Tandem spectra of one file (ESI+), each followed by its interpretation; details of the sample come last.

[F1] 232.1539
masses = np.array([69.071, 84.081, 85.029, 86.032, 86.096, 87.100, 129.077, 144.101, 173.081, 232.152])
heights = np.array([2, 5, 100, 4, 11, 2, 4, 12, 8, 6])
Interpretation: acylcarnitine; CAR 4:0; C11H21NO4; [M+H]+. Observed at 46 s.
Peak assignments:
232.152 C11H22NO4+ (precursor)
173.081 C8H13O4+ loss of C3H9N
144.101 C7H14NO2+ loss of C4H8O2
86.096 C5H12N+
85.029 C4H5O2+
84.081 C5H10N+

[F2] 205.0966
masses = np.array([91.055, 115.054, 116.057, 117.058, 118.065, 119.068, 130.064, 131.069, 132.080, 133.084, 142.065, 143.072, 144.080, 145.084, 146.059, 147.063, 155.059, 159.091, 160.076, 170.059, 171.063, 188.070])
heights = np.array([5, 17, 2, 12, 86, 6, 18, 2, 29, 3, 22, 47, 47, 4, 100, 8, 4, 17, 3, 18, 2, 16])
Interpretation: C11H12N2O2, seen as [M+H]+. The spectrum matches Tryptophan, NC(Cc1c[nH]c2ccccc12)C(=O)O (MSI level 2). (Organoheterocyclic compounds / Indoles and derivatives). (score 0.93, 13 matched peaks). Observed at 54 s.
Peak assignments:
188.070 C11H10NO2+ loss of NH3
170.059 C11H8NO+ loss of H2O + NH3
159.091 C10H11N2+ tryptophan immonium
146.059 C9H8NO+ loss of C2H5NO
144.080 C10H10N+ loss of CH3NO2
142.065 C10H8N+ loss of CH5NO2
132.080 C9H10N+ (piece *Cc1c[nH]c2ccccc12)
130.064 C9H8N+ indolylmethyl (quinolinium)
118.065 C8H8N+ (piece *c1c[nH]c2ccccc12)
115.054 C9H7+ loss of C2H6N2O2
91.055 C7H7+

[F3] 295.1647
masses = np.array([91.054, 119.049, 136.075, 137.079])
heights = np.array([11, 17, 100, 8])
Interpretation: H-Tyr-Leu-OH, C15H22N2O4, [M+H]+, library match (level 2). SMILES C(N)(Cc1ccc(O)cc1)C(=O)NC(CC(C)C)C(=O)O Could also be H-Tyr-Ile-OH (CCC(C)C(NC(=O)C(N)Cc1ccc(O)cc1)C(=O)O). (Organic acids and derivatives > Carboxylic acids and derivatives). Observed at 128 s.
Peak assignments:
136.075 C8H10NO+
119.049 C8H7O+
91.054 C7H7+

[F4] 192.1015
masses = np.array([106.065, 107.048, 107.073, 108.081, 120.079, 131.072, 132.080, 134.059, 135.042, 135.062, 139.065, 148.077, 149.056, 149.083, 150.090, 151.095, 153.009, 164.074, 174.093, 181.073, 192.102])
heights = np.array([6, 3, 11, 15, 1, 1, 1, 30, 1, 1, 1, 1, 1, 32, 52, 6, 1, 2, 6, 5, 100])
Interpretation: Composition C11H14NO2+; not identified further. Class: Pyridines and derivatives. Observed at 165 s.
Peak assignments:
192.102 C11H14NO2+ (precursor)
150.090 C9H12NO+ loss of C2H2O
134.059 C8H8NO+ loss of C3H6O
108.081 C7H10N+ loss of C4H4O2
107.048 C7H7O+ loss of C4H7NO
106.065 C7H8N+ loss of C4H6O2

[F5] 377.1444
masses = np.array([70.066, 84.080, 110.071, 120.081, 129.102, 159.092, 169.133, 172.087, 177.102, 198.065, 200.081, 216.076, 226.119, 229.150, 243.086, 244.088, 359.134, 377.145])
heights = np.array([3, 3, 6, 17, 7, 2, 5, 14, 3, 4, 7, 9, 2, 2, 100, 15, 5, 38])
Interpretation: Formula C17H20N4O6, ion [M+H]+. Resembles Riboflavin (C(O)(C(O)CO)C(O)Cn1c2nc(=O)[nH]c(=O)c-2nc2cc(C)c(C)cc21) but not peak for peak; possibly an isomer. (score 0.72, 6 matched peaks). Observed at 196 s.
Peak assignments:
377.145 C17H21N4O6+ (precursor)
359.134 C17H19N4O5+ loss of H2O
200.081 C11H10N3O+
198.065 C11H8N3O+
172.087 C10H10N3+

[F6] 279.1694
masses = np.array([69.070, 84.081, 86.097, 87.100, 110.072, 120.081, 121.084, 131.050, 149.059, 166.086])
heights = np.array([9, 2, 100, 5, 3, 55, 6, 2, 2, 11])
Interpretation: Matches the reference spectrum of H-Leu-Phe-OH. Formula C15H22N2O3, ion [M+H]+, structure CC(C)CC(N)C(=O)NC(Cc1ccccc1)C(=O)O. No standard was run, so an isomer is possible. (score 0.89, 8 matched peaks). Observed at 200 s.
Peak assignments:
166.086 C9H12NO2+
120.081 C8H10N+
86.097 C5H12N+
84.081 C5H10N+
69.070 C5H9+

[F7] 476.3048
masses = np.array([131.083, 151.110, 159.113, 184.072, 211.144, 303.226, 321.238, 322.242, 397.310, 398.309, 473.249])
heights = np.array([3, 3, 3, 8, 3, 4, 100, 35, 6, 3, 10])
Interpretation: Unassigned. Observed at 322 s.

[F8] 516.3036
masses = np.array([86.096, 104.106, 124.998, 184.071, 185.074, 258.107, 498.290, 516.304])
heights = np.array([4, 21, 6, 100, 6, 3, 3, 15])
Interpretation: [M+H]+ of LPC 18:4, C26H46NO7P (rule-based lipid annotation). The chain is known only by its carbons and double bonds. Observed at 376 s.
Peak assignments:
516.304 C26H47NO7P+ (precursor)
184.071 C5H15NO4P+
124.998 C2H6O4P+
104.106 C5H14NO+
86.096 C5H12N+

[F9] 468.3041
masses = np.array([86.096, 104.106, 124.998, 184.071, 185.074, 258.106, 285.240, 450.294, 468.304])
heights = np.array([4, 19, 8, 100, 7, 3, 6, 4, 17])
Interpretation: lysophosphatidylcholine; LPC 14:0; C22H46NO7P; [M+H]+. Observed at 385 s.
Peak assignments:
468.304 C22H47NO7P+ (precursor)
450.294 C22H45NO6P+ loss of H2O
285.240 C17H33O3+
184.071 C5H15NO4P+
124.998 C2H6O4P+
104.106 C5H14NO+
86.096 C5H12N+

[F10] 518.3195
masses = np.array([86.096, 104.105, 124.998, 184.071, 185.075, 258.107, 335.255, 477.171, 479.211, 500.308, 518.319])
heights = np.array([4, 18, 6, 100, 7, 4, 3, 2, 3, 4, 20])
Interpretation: LPC 18:3, C26H48NO7P, [M+H]+; lysophosphatidylcholine by its class-specific fragments. Observed at 390 s.
Peak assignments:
518.319 C26H49NO7P+ (precursor)
500.308 C26H47NO6P+ loss of H2O
184.071 C5H15NO4P+
124.998 C2H6O4P+
104.105 C5H14NO+

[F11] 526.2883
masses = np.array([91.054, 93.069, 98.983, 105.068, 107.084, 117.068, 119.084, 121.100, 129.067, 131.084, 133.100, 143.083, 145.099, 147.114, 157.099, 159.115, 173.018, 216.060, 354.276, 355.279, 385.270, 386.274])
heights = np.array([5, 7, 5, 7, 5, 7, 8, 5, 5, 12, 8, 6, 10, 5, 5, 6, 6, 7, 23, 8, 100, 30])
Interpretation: Level 3: LPE 22:6 | C27H44NO7P | [M+H]+. Observed at 407 s.
Peak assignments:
385.270 C25H37O3+
216.060 C5H15NO6P+
173.018 C3H10O6P+
159.115 C12H15+
157.099 C12H13+
147.114 C11H15+
145.099 C11H13+
143.083 C11H11+
133.100 C10H13+
131.084 C10H11+
129.067 C10H9+
121.100 C9H13+
119.084 C9H11+
117.068 C9H9+
107.084 C8H11+
105.068 C8H9+
98.983 H4O4P+
93.069 C7H9+
91.054 C7H7+

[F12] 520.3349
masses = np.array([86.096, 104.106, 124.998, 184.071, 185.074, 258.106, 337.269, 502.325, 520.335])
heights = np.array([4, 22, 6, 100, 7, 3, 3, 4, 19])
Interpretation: Fragments are those of a lysophosphatidylcholine. Mass fits LPC 18:2, C26H50NO7P, as [M+H]+. Observed at 409 s.
Peak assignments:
520.335 C26H51NO7P+ (precursor)
184.071 C5H15NO4P+
124.998 C2H6O4P+
104.106 C5H14NO+
86.096 C5H12N+

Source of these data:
Source given for the study: food metagenome
Mass spectrometer: maXis
Extract: ethanol-water (19:1)
Material: Mackerel_raw
Method: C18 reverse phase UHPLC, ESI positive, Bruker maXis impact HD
Setting: solid material, frozen
Project: GFOP - Food - Beverage - Data set 1
